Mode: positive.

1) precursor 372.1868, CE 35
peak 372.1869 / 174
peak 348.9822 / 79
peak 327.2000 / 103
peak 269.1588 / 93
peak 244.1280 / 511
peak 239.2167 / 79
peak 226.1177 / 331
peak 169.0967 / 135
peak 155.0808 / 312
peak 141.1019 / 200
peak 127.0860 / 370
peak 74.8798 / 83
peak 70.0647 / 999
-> Ion C15H26N5O6+, likely [M+H]+ of C15H25N5O6; structure open. Class: Polypeptides. (p = 0.98). Eluted at 10.0 min.
Peak formulas, by exact mass: 70.0647: C4H8N+ | 127.0860: C6H11N2O+ | 141.1019: C7H13N2O+ | 155.0808: C7H11N2O2+ | 169.0967: C8H13N2O2+ | 226.1177: C10H16N3O3+ | 244.1280: C10H18N3O4+ | 269.1588: C12H21N4O3+ | 372.1869: precursor
Possible structures for C15H25N5O6 [M+H]+ (probability): CC(N)C(=O)NCC(=O)N1CCCC1C(=O)NC(C)C(=O)NCC(=O)O (in silico), p=0.21 | none of these, p=0.79

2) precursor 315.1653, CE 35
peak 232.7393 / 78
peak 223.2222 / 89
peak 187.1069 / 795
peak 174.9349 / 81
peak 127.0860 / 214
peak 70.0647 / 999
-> Ion C13H23N4O5+, likely [M+H]+ of C13H22N4O5; structure open. Class: Polypeptides. (p = 0.98). Eluted at 9.9 min.
Peak formulas, by exact mass: 70.0647: C4H8N+ | 127.0860: C6H11N2O+ | 187.1069: C8H15N2O3+
Possible structures for C13H22N4O5 [M+H]+ (probability): CC(N)C(=O)NCC(=O)N1CCCC1C(=O)NC(C)C(=O)O (in silico), p=0.21 | none of these, p=0.79

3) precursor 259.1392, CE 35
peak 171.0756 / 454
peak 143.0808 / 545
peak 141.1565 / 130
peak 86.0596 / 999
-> Ion C10H19N4O4+, likely [M+H]+ of C10H18N4O4; structure open. Class: Carboxylic acids and derivatives. (p = 0.99). Eluted at 9.9 min.
Peak formulas, by exact mass: 86.0596: C4H8NO+ | 143.0808: C6H11N2O2+ | 171.0756: C7H11N2O3+
Possible structures for C10H18N4O4 [M+H]+ (probability): CC(NC(=O)C1CC(O)CN1C(=O)CN)C(N)=O (in silico), p=0.14 | CC(NC(=O)CNC(=O)C1CC(O)CN1)C(N)=O (in silico), p=0.04 | none of these, p=0.82

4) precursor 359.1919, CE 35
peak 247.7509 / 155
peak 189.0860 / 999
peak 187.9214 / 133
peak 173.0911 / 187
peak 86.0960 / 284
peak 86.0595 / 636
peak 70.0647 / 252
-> Ion C15H27N4O6+, likely [M+H]+ of C15H26N4O6; structure open. Class: Carboxylic acids and derivatives. (p = 0.95). Eluted at 10.0 min.
Peak formulas, by exact mass: 70.0647: C4H8N+ | 86.0595: C4H8NO+ | 86.0960: C5H12N+ | 173.0911: C7H13N2O3+ | 189.0860: C7H13N2O4+
Possible structures for C15H26N4O6 [M+H]+ (probability): CC(C)CC(NC(=O)CN)C(=O)N1CC(O)CC1C(=O)NCC(=O)O (in silico), p=0.10 | CCC(C)C(NC(=O)CN)C(=O)N1CC(O)CC1C(=O)NCC(=O)O (in silico), p=0.04 | none of these, p=0.86

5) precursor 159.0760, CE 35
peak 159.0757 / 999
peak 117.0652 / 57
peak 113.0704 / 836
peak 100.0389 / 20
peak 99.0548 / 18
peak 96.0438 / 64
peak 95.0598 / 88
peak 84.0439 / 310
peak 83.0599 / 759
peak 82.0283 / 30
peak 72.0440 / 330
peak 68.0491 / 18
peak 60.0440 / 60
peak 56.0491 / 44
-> [M+H]+, C6H10N2O3, C1(C)=NC(C(=O)O)C(O)CN1, 5-hydroxyectoine [level 2]. Eluted at 10.2 min.
Peak formulas, by exact mass: 56.0491: C3H6N+ | 60.0440: C2H6NO+ | 72.0440: C3H6NO+ | 83.0599: C4H7N2+ | 84.0439: C4H6NO+ | 95.0598: C5H7N2+ | 96.0438: C5H6NO+ | 99.0548: C4H7N2O+ | 100.0389: C4H6NO2+ | 113.0704: C5H9N2O+ | 117.0652: C4H9N2O2+ | 159.0757: precursor

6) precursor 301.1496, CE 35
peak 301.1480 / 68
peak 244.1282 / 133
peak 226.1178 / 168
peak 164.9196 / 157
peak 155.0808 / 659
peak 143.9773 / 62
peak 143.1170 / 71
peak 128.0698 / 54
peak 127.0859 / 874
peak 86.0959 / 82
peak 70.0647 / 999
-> Ion C12H21N4O5+, likely [M+H]+ of C12H20N4O5; structure open. Class: Polypeptides. (p = 0.97). Eluted at 10.1 min.
Peak formulas, by exact mass: 70.0647: C4H8N+ | 86.0959: C5H12N+ | 127.0859: C6H11N2O+ | 128.0698: C6H10NO2+ | 143.1170: C7H15N2O+ | 155.0808: C7H11N2O2+ | 226.1178: C10H16N3O3+ | 244.1282: C10H18N3O4+ | 301.1480: precursor
Possible structures for C12H20N4O5 [M+H]+ (probability): CC(NC(=O)C1CCCN1C(=O)CN)C(=O)NCC(=O)O (in silico), p=0.14 | none of these, p=0.86

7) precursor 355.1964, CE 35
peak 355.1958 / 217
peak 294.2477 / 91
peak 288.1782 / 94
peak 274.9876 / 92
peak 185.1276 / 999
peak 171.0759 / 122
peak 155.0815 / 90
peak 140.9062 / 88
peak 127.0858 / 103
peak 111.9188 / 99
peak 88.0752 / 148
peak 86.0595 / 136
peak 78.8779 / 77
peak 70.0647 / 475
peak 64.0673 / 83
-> Ion C16H27N4O5+, likely [M+H]+ of C16H26N4O5; structure open. Class: Carboxylic acids and derivatives. (p = 0.92). Eluted at 9.7 min.
Peak formulas, by exact mass: 70.0647: C4H8N+ | 86.0595: C4H8NO+ | 88.0752: C4H10NO+ | 127.0858: C6H11N2O+ | 155.0815: C7H11N2O2+ | 171.0759: C7H11N2O3+ | 185.1276: C9H17N2O2+ | 288.1782: C14H26NO5+ | 355.1958: precursor
Possible structures for C16H26N4O5 [M+H]+ (probability): O=C(NCC(=O)N1CCCC1C(=O)N1CCOCC1)C1CC(O)CN1 (in silico), p=0.13 | none of these, p=0.87

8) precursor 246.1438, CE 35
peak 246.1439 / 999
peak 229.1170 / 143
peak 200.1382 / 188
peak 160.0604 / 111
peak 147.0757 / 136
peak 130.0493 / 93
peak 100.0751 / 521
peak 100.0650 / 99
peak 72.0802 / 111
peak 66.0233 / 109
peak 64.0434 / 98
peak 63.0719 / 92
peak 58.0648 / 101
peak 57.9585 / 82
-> Ion C10H20N3O4+, likely [M+H]+ of C10H19N3O4; structure open. Class: Carboxylic acids and derivatives. (p = 0.73). Eluted at 10.1 min.
Peak formulas, by exact mass: 58.0648: C3H8N+ | 72.0802: C4H10N+ | 100.0751: C5H10NO+ | 130.0493: C5H8NO3+ | 147.0757: C5H11N2O3+ | 160.0604: C6H10NO4+ | 200.1382: C9H18N3O2+ | 229.1170: C10H17N2O4+ | 246.1439: precursor
Possible structures for C10H19N3O4 [M+H]+ (probability): CNCCCC(=O)NC(CCC(N)=O)C(=O)O, p=0.11 | 5-amino-2-(5-aminopentanoylamino)-5-oxopentanoic acid, NCCCCC(=O)NC(CCC(N)=O)C(=O)O (in silico), p=0.09 | none of these, p=0.80

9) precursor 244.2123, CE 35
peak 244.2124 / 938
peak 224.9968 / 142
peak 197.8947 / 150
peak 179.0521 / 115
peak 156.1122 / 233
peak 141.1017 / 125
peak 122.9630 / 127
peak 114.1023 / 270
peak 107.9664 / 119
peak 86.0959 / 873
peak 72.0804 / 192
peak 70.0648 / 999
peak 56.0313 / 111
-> Ion C11H26N5O+, likely [M+H]+ of C11H25N5O; structure open. Class: Carboxylic acids and derivatives. (p = 0.92). Eluted at 9.7 min.
Peak formulas, by exact mass: 70.0648: C4H8N+ | 72.0804: C4H10N+ | 86.0959: C5H12N+ | 114.1023: C5H12N3+ | 141.1017: C7H13N2O+ | 156.1122: C7H14N3O+ | 244.2124: precursor
Possible structures for C11H25N5O [M+H]+ (probability): CC(C)CC(N)C(=O)NCCCCNC(=N)N (in silico), p=0.07 | CCC(C)C(N)C(=O)NCCCCNC(=N)N (in silico), p=0.06 | none of these, p=0.87

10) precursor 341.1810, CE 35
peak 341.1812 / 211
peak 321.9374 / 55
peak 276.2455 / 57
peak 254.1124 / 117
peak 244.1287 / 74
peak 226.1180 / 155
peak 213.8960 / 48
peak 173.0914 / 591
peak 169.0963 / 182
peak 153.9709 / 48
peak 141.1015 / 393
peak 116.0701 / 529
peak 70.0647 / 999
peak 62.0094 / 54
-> Ion C15H25N4O5+, likely [M+H]+ of C15H24N4O5; structure open. Class: Polypeptides. (p = 1.00). Eluted at 9.9 min.
Peak formulas, by exact mass: 70.0647: C4H8N+ | 116.0701: C5H10NO2+ | 141.1015: C7H13N2O+ | 169.0963: C8H13N2O2+ | 173.0914: C7H13N2O3+ | 226.1180: C10H16N3O3+ | 254.1124: C11H16N3O4+ | 341.1812: precursor
Possible structures for C15H24N4O5 [M+H]+ (probability): CC(NC(=O)C1CCCN1)C(=O)NCC(=O)N1CCCC1C(=O)O (in silico), p=0.23 | none of these, p=0.77

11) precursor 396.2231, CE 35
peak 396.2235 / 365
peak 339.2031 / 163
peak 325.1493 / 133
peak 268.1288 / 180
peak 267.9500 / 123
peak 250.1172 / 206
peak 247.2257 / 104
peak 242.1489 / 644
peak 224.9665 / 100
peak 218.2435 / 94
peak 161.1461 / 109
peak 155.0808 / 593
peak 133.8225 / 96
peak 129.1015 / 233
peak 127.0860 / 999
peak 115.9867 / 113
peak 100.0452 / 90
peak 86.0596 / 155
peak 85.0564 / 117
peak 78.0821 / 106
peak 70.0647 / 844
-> Ion C18H30N5O5+, likely [M+H]+ of C18H29N5O5; structure open. (p = 0.93). Eluted at 9.8 min.
Peak formulas, by exact mass: 70.0647: C4H8N+ | 86.0596: C4H8NO+ | 127.0860: C6H11N2O+ | 129.1015: C6H13N2O+ | 155.0808: C7H11N2O2+ | 242.1489: C11H20N3O3+ | 250.1172: C12H16N3O3+ | 268.1288: C14H20O5+• | 325.1493: C14H21N4O5+ | 396.2235: precursor
Possible structures for C18H29N5O5 [M+H]+ (probability): NCC(=O)N1CCCC1C(=O)N1CC(O)CC1C(=O)NCC(=O)N1CCCC1 (in silico), p=0.15 | none of these, p=0.85

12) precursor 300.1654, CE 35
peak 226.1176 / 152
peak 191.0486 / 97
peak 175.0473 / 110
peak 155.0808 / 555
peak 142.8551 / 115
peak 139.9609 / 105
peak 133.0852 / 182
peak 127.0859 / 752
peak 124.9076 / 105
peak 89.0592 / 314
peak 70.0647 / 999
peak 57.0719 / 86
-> Ion C12H22N5O4+, likely [M+H]+ of C12H21N5O4; structure open. Class: Polypeptides. (p = 0.98). Eluted at 9.8 min.
Peak formulas, by exact mass: 70.0647: C4H8N+ | 89.0592: C4H9O2+ | 127.0859: C6H11N2O+ | 133.0852: C6H13O3+ | 155.0808: C7H11N2O2+ | 226.1176: C10H16N3O3+
Possible structures for C12H21N5O4 [M+H]+ (probability): CC(NC(=O)C1CCCN1C(=O)CN)C(=O)NCC(N)=O (in silico), p=0.21 | none of these, p=0.79

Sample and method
Sample origin: Homo sapiens
Acquired on: Obitrap ID-X Tribrid
Study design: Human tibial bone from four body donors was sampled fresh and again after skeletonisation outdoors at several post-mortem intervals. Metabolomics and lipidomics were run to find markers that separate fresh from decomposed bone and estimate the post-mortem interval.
Method: HILIC, positive ESI, metabolomics
Time: 790 days post-mortem
Material: tibial bone
Clinical group: deceased body donor
Decomposition stage: Skeletonised
Title: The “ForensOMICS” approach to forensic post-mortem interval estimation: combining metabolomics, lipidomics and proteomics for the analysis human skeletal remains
